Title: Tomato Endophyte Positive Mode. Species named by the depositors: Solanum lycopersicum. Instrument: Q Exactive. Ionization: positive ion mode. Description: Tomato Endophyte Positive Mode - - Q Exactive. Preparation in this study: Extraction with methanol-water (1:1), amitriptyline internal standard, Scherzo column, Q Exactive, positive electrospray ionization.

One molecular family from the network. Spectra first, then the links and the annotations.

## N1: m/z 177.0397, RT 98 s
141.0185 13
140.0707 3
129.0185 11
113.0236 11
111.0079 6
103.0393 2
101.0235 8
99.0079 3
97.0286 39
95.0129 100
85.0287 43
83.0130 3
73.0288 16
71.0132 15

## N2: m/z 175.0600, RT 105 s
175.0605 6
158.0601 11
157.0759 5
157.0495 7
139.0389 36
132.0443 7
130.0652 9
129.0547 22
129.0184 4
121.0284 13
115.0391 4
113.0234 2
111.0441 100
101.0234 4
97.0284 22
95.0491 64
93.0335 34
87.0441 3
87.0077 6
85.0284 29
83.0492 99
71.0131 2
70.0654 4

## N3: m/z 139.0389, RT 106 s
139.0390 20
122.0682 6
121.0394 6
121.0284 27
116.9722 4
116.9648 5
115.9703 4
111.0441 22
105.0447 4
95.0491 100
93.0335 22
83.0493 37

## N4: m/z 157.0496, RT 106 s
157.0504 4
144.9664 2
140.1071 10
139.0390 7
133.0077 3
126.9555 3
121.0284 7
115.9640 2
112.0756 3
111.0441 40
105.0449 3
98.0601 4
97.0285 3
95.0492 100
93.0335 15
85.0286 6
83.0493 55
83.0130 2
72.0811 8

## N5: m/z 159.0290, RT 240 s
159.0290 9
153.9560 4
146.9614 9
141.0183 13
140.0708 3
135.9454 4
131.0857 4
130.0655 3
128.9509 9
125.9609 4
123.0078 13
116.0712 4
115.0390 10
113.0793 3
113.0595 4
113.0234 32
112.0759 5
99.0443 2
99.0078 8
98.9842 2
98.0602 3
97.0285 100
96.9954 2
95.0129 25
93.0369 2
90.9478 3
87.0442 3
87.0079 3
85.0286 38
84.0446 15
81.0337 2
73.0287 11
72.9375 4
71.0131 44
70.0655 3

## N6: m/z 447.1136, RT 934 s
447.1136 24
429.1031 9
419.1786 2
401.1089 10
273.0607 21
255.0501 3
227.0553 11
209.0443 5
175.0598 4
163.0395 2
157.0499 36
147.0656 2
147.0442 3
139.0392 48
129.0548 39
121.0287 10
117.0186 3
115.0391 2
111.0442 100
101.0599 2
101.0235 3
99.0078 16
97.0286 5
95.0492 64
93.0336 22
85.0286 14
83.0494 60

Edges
N5 to N1: +18.0107, +H2O
N4 to N5: +1.9794, +O -CH2
N3 to N4: +18.0107, +H2O
N4 to N2: +18.0104, +H2O
N2 to N6: +272.0536, +C11H12O8

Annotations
N1: Neutral formula C6H8O6 ([M+H]+); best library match Ascorbic acid, SMILES O=C1OC(C(O)CO)C(O)=C1O. Ambiguous: OCC(O)c1oc(O)c(O)c1O fits too. Belongs to Organoheterocyclic compounds > Dihydrofurans.
N5: The ion is C6H7O5+.
N4: The ion is C7H9O4+. Confidence 1.00.
N3: The ion is C7H7O3+.
N2: Assigned ions: 111.0441 C6H7O2+, 95.0491 C6H7O+, 83.0492 C5H7O+. C7H11O5+; most likely C7H10O5 as [M+H]+. No structure assigned. Confidence 0.97.
N6: Assigned ions: 111.0442 C6H7O2+, 95.0492 C6H7O+. The ion is C18H23O13+. Confidence 0.93.
